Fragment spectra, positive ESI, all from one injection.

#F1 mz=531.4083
strong (>30%): 105.0002 [C3H5O2S+] 345.2104 [C18H33O4S+ loss of C12H26O]
medium (5-30%): 85.1016 [C6H13+] 97.1020 [C7H13+] 111.1199 123.0122 [C3H7O3S+] 167.1803 [C12H23+] 169.1951 [C12H25+] 177.0253 291.1998 [C15H31O3S+] 531.4048 [C30H59O5S+ precursor]
weak (<5%): 83.0868 105.0701 106.9976 113.1331 [C8H17+] 125.1329 [C9H17+] 273.1850 [C18H25O2+] 346.2095
Assignment: Level 2: C30H58O5S | [M+H]+ | CCCCCCCCCCCCOC(=O)CCSCCC(=O)OCCCCCCC(O)CCCCC Chain isomers are possible. Elutes at 485 s.

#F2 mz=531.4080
strong (>30%): 105.0004 [C3H5O2S+] 345.2104 [C18H33O4S+ loss of C12H26O]
medium (5-30%): 77.0056 [C2H5OS+] 83.0850 [C6H11+] 85.1012 [C6H13+] 97.1015 [C7H13+] 99.1176 [C7H15+] 106.9974 111.1178 [C8H15+] 113.1333 [C8H17+] 123.0116 [C3H7O3S+] 169.1963 [C12H25+] 273.1885 [C15H29O2S+] 291.2002 [C15H31O3S+] 346.2130 531.4096 [C30H59O5S+ precursor]
weak (<5%): 167.1869 177.0229 [C6H9O4S+]
Assignment: [M+H]+ of C30H58O5S; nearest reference CCCCCCCCCCCCOC(=O)CCSCCC(=O)OCCCCCCC(O)CCCCC, or a close isomer. Chain isomers are possible. Elutes at 486 s.

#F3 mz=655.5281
strong (>30%): 145.0595 308.2595 [C19H34NO2+] 326.2672 413.3046 637.5203 [C37H69N2O6+ loss of H2O]
medium (5-30%): 95.0841 106.0497 [C3H8NO3+] 111.1161 [C8H15+] 121.1044 280.2641 [C18H34NO+] 283.2686 299.2626 [C21H33N+•] 309.2633 395.2917 [C22H39N2O4+] 456.3969 473.4365 [C32H57O2+ loss of C5H14N2O5] 652.4999 653.5078
Assignment: Likely formula C37H70N2O7 ([M+H]+, ion C37H71N2O7+). Class: Carboxylic acids and derivatives. Elutes at 486 s.
Chance of each structure for C37H70N2O7 [M+H]+: CC(C)CCCCCCCCCCCC(=O)OC(CCCCCCCCCCCC(C)C)CC(=O)NCC(=O)NC(CO)C(=O)O 0.44; NAGlySer 15:0/17:0, CCCCCCCCCCCCCCC(=O)OC(CCCCCCCC)CCCCCCCC(=O)NCC(=O)NC(CO)C(=O)O 0.19; something else 0.37

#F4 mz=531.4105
strong (>30%): 105.0011 [C3H5O2S+] 345.2101 [C18H33O4S+ loss of C12H26O]
medium (5-30%): 85.1019 [C6H13+] 99.1160 [C7H15+] 111.1171 [C8H15+] 113.1339 123.0119 [C3H7O3S+] 169.1972 273.1888 [C15H29O2S+] 291.2028 531.4088 [C30H59O5S+ precursor]
weak (<5%): 77.0051 [C2H5OS+] 83.0853 [C6H11+] 97.1018 [C7H13+] 106.9970 127.1477 [C9H19+] 346.2127 510.4895
Assignment: Level 2: C30H58O5S | [M+H]+ | CCCCCCCCCCCCOC(=O)CCSCCC(=O)OCCCCCCC(O)CCCCC Chain, branch and double-bond positions are not determined. Elutes at 487 s.

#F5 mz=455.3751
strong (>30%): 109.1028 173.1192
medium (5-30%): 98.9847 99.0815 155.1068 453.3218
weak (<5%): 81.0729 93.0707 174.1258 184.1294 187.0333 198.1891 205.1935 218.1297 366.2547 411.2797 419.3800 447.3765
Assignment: No confident match or formula. Elutes at 491 s.

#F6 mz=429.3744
strong (>30%): 165.0917 [C10H13O2+] 429.3738 [C29H49O2+ precursor]
medium (5-30%): 109.1019 [C8H13+] 137.0977 149.0972 [C10H13O+] 163.1136 166.0950 175.1120 [C12H15O+] 177.0916 [C11H13O2+] 191.1083 [C12H15O2+] 205.1238 [C13H17O2+] 219.1413 275.2027 [C18H27O2+ loss of C11H22]
weak (<5%): 81.0698 [C6H9+] 95.0854 [C7H11+] 135.0818 [C9H11O+] 203.1072 [C13H15O2+] 233.1544 [C15H21O2+ loss of C14H28]
Assignment: Ion formula C29H49O2+; adduct and structure open. Elutes at 493 s.
Chance of each structure: Cc1c(C)c2c(c(C)c1O)C=CC(C)(CCCC(C)CCCC(C)CCCC(C)C)O2 as [M+H]+ 0.12; Tocopherylquinone, CC1=C(C)C(=O)C(CCC(C)(O)CCCC(C)CCCC(C)CCCC(C)C)=C(C)C1=O as [M+H-H2O]+ 0.09; Cc1c(C)c2c(c(C)c1O)CCC(C)(CCCC(C)CCCC(C)CCCC(C)(C)O)O2 as [M+H-H2O]+ 0.04; 13-hydroxy-alpha-tocopherol, Cc1c(C)c2c(c(C)c1O)CCC(C)(CCCC(C)CCCC(C)CCCC(C)CO)O2 as [M+H-H2O]+ 0.03; something else 0.72

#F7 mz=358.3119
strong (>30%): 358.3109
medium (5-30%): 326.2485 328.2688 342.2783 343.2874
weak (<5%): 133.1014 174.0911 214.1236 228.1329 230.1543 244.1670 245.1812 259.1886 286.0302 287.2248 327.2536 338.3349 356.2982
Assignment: No annotation. Elutes at 496 s.

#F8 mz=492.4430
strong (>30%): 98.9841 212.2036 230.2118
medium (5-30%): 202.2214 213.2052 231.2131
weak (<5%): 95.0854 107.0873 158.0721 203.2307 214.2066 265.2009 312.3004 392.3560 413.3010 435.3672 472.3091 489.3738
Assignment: Unassigned. Elutes at 500 s.

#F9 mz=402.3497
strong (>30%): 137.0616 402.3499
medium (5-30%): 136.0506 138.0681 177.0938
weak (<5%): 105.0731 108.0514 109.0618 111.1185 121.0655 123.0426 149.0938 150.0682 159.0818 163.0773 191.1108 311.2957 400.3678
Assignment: No confident match or formula. Elutes at 511 s.

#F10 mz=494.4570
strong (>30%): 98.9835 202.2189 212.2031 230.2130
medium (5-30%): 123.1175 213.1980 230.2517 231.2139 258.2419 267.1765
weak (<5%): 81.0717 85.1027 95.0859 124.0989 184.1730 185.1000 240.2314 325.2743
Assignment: Not annotated. Elutes at 524 s.

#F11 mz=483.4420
strong (>30%): 183.1763 201.1862 [C12H25O2+] 247.2440 [C18H31+] 265.2543 [C18H33O+]
medium (5-30%): 83.0856 [C6H11+] 95.0865 [C7H11+] 97.1003 107.0848 [C8H11+] 109.1009 [C8H13+] 111.0810 [C7H11O+] 135.1143 149.1340 153.1284 [C10H17O+] 191.1802 [C14H23+] 199.1707 [C12H23O2+] 219.1970 [C12H27O3+] 266.2534 447.4196 [C30H55O2+ loss of 2 H2O]
Assignment: Likely formula C30H58O4 ([M+H]+, ion C30H59O4+). Class: Fatty Acyls. Elutes at 527 s.
Chance of each structure for C30H58O4 [M+H]+: 10-dodecanoyloxyoctadecanoic acid, CCCCCCCCCCCC(=O)OC(CCCCCCCC)CCCCCCCCC(=O)O 0.16; 12-dodecanoyloxyoctadecanoic acid, CCCCCCCCCCCC(=O)OC(CCCCCC)CCCCCCCCCCC(=O)O 0.08; 11-dodecanoyloxyoctadecanoic acid, CCCCCCCCCCCC(=O)OC(CCCCCCC)CCCCCCCCCC(=O)O 0.04; FAHFA 30:0, CCCCCCCCCCCC(=O)OC(CCCCCCCCC)CCCCCCCC(=O)O 0.04; 13-dodecanoyloxyoctadecanoic acid, CCCCCCCCCCCC(=O)OC(CCCCC)CCCCCCCCCCCC(=O)O 0.03; something else 0.65

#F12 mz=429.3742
strong (>30%): 165.0923 [C10H13O2+] 429.3763 [C29H49O2+ precursor]
medium (5-30%): 85.0997 133.1043 137.0963 [C9H13O+] 151.0752 [C9H11O2+] 163.1131 [C11H15O+] 166.0925 177.0987 191.1089 192.1094 201.1303 205.1226 [C13H17O2+] 219.1381 [C14H19O2+] 247.1673 409.3960 411.3639 [C29H47O+ loss of H2O] 427.4027
Assignment: Ion formula C29H49O2+; adduct and structure open. Elutes at 533 s.

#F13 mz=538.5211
strong (>30%): 264.2700 [C18H34N+]
medium (5-30%): 97.1018 [C7H13+] 252.2699 [C17H34N+] 265.2714 282.2803 [C18H36NO+] 502.4968 [C34H64NO+ loss of 2 H2O] 520.5092 [C34H66NO2+ loss of H2O] 521.5142
weak (<5%): 82.0645 [C5H8N+] 83.0867 [C6H11+] 93.0675 135.1180 236.2397 237.2421 240.2276 245.2278 254.2492 263.2408
Assignment: Fragments are those of a ceramide. Mass fits Cer 18:1;O2/16:0, C34H67NO3, as [M+H]+. Double-bond positions are not determined. Elutes at 534 s.

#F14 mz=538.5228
strong (>30%): 264.2698 [C18H34N+]
medium (5-30%): 236.2398 252.2710 265.2730 282.2811 [C18H36NO+] 520.5088 [C34H66NO2+ loss of H2O] 521.5181
weak (<5%): 82.0665 95.0851 107.0887 253.2746 256.2645 [C16H34NO+] 263.2443 283.2853 300.3136 490.5025 502.5042 503.5037
Assignment: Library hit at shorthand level: Cer 18:1;O2/16:0 | C34H67NO3 | [M+H]+. Double-bond positions are not determined. Elutes at 534 s.

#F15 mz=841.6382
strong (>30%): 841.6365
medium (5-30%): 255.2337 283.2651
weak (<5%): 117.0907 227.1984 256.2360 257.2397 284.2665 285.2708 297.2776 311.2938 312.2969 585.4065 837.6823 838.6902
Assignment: No annotation. Elutes at 539 s.

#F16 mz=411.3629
strong (>30%): 411.3619 [C29H47O+ precursor]
medium (5-30%): 83.0854 [C6H11+] 97.0653 [C6H9O+] 109.0648 [C7H9O+] 139.1480 [C10H19+]
weak (<5%): 81.0686 83.0501 [C5H7O+] 97.1005 [C7H13+] 119.0839 123.0792 161.0982 163.1433 229.1799 255.2099 [C19H27+ loss of C10H20O] 275.2725 [C20H35+ loss of C9H12O] 309.2540 327.2672 [C23H35O+ loss of C6H12] 409.3813
Assignment: Likely formula C29H46O ([M+H]+, ion C29H47O+). Class: Steroids and steroid derivatives. Elutes at 540 s.
Chance of each structure for C29H46O [M+H]+: Stigmasta-4,22-dien-3-one, CCC(C=CC(C)C1CCC2C3CCC4=CC(=O)CCC4(C)C3CCC12C)C(C)C 0.49; C=C(C)C(C)(C)CCC(C)C1CCC2C3CCC4=CC(=O)CCC4(C)C3CCC12C 0.04; CCC(=CCC(C)C)C(C)C1CCC2C3CCC4=CC(=O)CCC4(C)C3CCC12C 0.04; something else 0.43

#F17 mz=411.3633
strong (>30%): 83.0854 [C6H11+] 411.3641 [C29H47O+ precursor]
medium (5-30%): 97.0650 [C6H9O+] 109.0661
weak (<5%): 79.0545 [C6H7+] 81.0702 [C6H9+] 84.0896 97.0991 123.0783 123.1139 139.1480 [C10H19+] 163.1480 [C12H19+] 199.1498 [C15H19+] 271.2045 [C19H27O+ loss of C10H20] 272.2099 273.2252 309.2623 327.2604
Assignment: Likely formula C29H46O ([M+H]+, ion C29H47O+). Class: Steroids and steroid derivatives. Elutes at 541 s.
Chance of each structure for C29H46O [M+H]+: Stigmasta-4,22-dien-3-one, CCC(C=CC(C)C1CCC2C3CCC4=CC(=O)CCC4(C)C3CCC12C)C(C)C 0.49; C=C(C)C(C)(C)CCC(C)C1CCC2C3CCC4=CC(=O)CCC4(C)C3CCC12C 0.04; CCC(=CCC(C)C)C(C)C1CCC2C3CCC4=CC(=O)CCC4(C)C3CCC12C 0.04; something else 0.43

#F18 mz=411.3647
strong (>30%): 83.0857 [C6H11+] 411.3648 [C29H47O+ precursor]
medium (5-30%): 97.0655 [C6H9O+] 109.0648 [C7H9O+]
weak (<5%): 79.0528 84.0889 97.1008 [C7H13+] 107.0867 [C8H11+] 119.0893 131.0869 133.0981 139.1470 163.1118 [C11H15O+] 173.1312 187.1485 [C14H19+] 271.2119 275.2730 [C20H35+ loss of C9H12O] 409.2248
Assignment: Likely formula C29H46O ([M+H]+, ion C29H47O+). Class: Steroids and steroid derivatives. Elutes at 542 s.
Chance of each structure for C29H46O [M+H]+: Stigmasta-4,22-dien-3-one, CCC(C=CC(C)C1CCC2C3CCC4=CC(=O)CCC4(C)C3CCC12C)C(C)C 0.49; C=C(C)C(C)(C)CCC(C)C1CCC2C3CCC4=CC(=O)CCC4(C)C3CCC12C 0.04; CCC(=CCC(C)C)C(C)C1CCC2C3CCC4=CC(=O)CCC4(C)C3CCC12C 0.04; something else 0.43

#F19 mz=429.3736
strong (>30%): 165.0915 [C10H13O2+] 429.3733 [C29H49O2+ precursor]
medium (5-30%): 137.0968 [C9H13O+] 149.0976 163.1129 [C11H15O+] 164.0843 [C10H12O2+•] 166.0951 177.0917 [C11H13O2+] 191.1075 [C12H15O2+] 205.1224 [C13H17O2+] 219.1395 [C14H19O2+] 233.1556 [C15H21O2+ loss of C14H28] 427.3984
weak (<5%): 85.0998 119.0872 303.2333 [C20H31O2+ loss of C9H18] 359.2904 401.3446
Assignment: Ion formula C29H49O2+; adduct and structure open. Elutes at 544 s.
Chance of each structure: Cc1c(C)c2c(c(C)c1O)C=CC(C)(CCCC(C)CCCC(C)CCCC(C)C)O2 as [M+H]+ 0.12; Tocopherylquinone, CC1=C(C)C(=O)C(CCC(C)(O)CCCC(C)CCCC(C)CCCC(C)C)=C(C)C1=O as [M+H-H2O]+ 0.09; Cc1c(C)c2c(c(C)c1O)CCC(C)(CCCC(C)CCCC(C)CCCC(C)(C)O)O2 as [M+H-H2O]+ 0.04; 13-hydroxy-alpha-tocopherol, Cc1c(C)c2c(c(C)c1O)CCC(C)(CCCC(C)CCCC(C)CCCC(C)CO)O2 as [M+H-H2O]+ 0.03; something else 0.72

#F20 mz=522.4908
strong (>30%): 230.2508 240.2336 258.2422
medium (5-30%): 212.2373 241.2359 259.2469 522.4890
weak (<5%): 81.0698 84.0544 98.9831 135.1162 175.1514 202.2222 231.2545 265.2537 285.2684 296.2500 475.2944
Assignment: Not annotated. Elutes at 554 s.

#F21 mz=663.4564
strong (>30%): 327.0804 383.1422 [C22H24O4P+] 439.2061 [C26H32O4P+] 495.2687 [C30H40O4P+ loss of C12H24] 551.3312 [C34H48O4P+ loss of C8H16] 607.3916 [C38H56O4P+ loss of C4H8] 608.4001 [C38H57O4P+•] 663.4563 [C42H64O4P+ precursor]
medium (5-30%): 251.0470 384.1507 440.2094 496.2724 552.3367 609.4000
weak (<5%): 147.1166 233.0369 308.1229 660.4735
Assignment: Level 2: Tris(2,4-di-tert-butylphenyl)phosphate | C42H63O4P | [M+H]+ | CC(C)(C)c1ccc(OP(=O)(Oc2ccc(C(C)(C)C)cc2C(C)(C)C)Oc2ccc(C(C)(C)C)cc2C(C)(C)C)c(C(C)(C)C)c1. Elutes at 556 s.

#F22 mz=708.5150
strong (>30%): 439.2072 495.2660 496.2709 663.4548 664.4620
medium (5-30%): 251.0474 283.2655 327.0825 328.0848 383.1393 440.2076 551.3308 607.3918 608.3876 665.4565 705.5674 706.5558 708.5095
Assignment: Not annotated. Elutes at 557 s.

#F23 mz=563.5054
strong (>30%): 83.0862 [C6H11+] 97.1016 [C7H13+] 245.2283 [C18H29+] 263.2383 [C18H31O+] 265.2548 [C18H33O+]
medium (5-30%): 81.0696 [C6H9+] 95.0843 109.1016 [C8H13+] 111.1165 [C8H15+] 135.1182 149.1314 163.1469 167.1444 [C11H19O+] 179.1450 193.1582 [C13H21O+] 247.2439 [C18H31+] 264.2444 283.2643 [C18H35O2+]
Assignment: Ion formula C36H67O4+; adduct and structure open. Elutes at 560 s.

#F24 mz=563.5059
strong (>30%): 83.0852 [C6H11+] 97.1013 [C7H13+] 245.2286 263.2381 [C18H31O+] 265.2537 [C18H33O+]
medium (5-30%): 81.0699 [C6H9+] 95.0864 [C7H11+] 111.1170 [C8H15+] 123.1171 [C9H15+] 125.1319 [C9H17+] 149.1331 [C11H17+] 151.1130 [C10H15O+] 163.1496 165.1287 [C11H17O+] 179.1440 [C12H19O+] 193.1599 [C13H21O+] 264.2444 283.2642 [C18H35O2+]
Assignment: Ion formula C36H67O4+; adduct and structure open. Class: Fatty Acyls. Elutes at 561 s.

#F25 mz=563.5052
strong (>30%): 83.0850 [C6H11+] 97.1015 [C7H13+] 111.1170 [C8H15+] 245.2271 [C18H29+] 263.2381 [C18H31O+] 265.2551
medium (5-30%): 81.0699 [C6H9+] 95.0858 [C7H11+] 109.1009 [C8H13+] 125.1333 [C9H17+] 161.1335 [C12H17+] 165.1281 [C11H17O+] 167.1445 [C11H19O+] 179.1441 [C12H19O+] 193.1600 [C13H21O+] 207.1754 [C14H23O+] 247.2423 [C18H31+] 264.2438
Assignment: Ion formula C36H67O4+; adduct and structure open. Elutes at 562 s.

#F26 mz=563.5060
strong (>30%): 81.0700 [C6H9+] 83.0858 [C6H11+] 97.1020 [C7H13+] 245.2287 263.2388 [C18H31O+] 265.2544 [C18H33O+]
medium (5-30%): 95.0857 [C7H11+] 111.1180 [C8H15+] 119.0865 [C9H11+] 121.1013 [C9H13+] 125.1322 [C9H17+] 151.1134 165.1295 167.1438 [C11H19O+] 179.1438 [C12H19O+] 193.1593 [C13H21O+] 264.2416 283.2671
Assignment: Ion formula C36H67O4+; adduct and structure open. Elutes at 563 s.

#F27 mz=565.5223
strong (>30%): 265.2527 [C18H33O+] 283.2621 [C18H35O2+]
medium (5-30%): 83.0863 [C6H11+] 97.0645 [C6H9O+] 97.1009 [C7H13+] 111.1174 [C8H15+] 135.1171 [C10H15+] 139.1158 143.1069 [C8H15O2+] 163.1467 167.1459 171.1387 [C10H19O2+] 223.2071 [C15H27O+] 247.2460 266.2576 284.2638 529.4802 530.4940
Assignment: Ion formula C36H69O4+; adduct and structure open. Elutes at 590 s.

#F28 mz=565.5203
strong (>30%): 265.2545 [C18H33O+]
medium (5-30%): 83.0860 [C6H11+] 85.1006 [C6H13+] 95.0860 [C7H11+] 97.1020 [C7H13+] 121.1013 [C9H13+] 135.1181 [C10H15+] 139.1122 [C9H15O+] 149.1323 [C11H17+] 153.1300 167.1436 [C11H19O+] 213.1859 [C13H25O2+] 227.2028 247.2419 [C18H31+] 248.2474 266.2575 283.2648 [C18H35O2+] 529.4975 [C36H65O2+ loss of 2 H2O]
Assignment: Ion formula C36H69O4+; adduct and structure open. Class: Fatty Acyls. Elutes at 596 s.

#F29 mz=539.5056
strong (>30%): 257.2496 [C16H33O2+] 265.2536 [C18H33O+]
medium (5-30%): 83.0855 [C6H11+] 97.1028 119.0855 [C9H11+] 123.1163 [C9H15+] 135.1179 [C10H15+] 139.1127 [C9H15O+] 177.1630 [C13H21+] 239.2361 [C16H31O+] 247.2449 266.2582 282.2832 283.2631 [C18H35O2+] 444.3772 503.4828 [C34H63O2+ loss of 2 H2O] 536.4462 537.4437
Assignment: Ion formula C34H67O4+; adduct and structure open. Class: Fatty Acyls. Elutes at 597 s.

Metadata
Source: Homo sapiens
MS platform: maXis
Study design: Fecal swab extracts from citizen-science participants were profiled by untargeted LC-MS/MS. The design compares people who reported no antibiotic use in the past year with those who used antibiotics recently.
Sample: method: RP C18 LC-MS/MS positive, maXis qTOF; material: feces (swab extract); extract: 90% ethanol
Project: AMG 500 antibiotics 09222016
Keywords: Fecal, American Gut, antibiotic
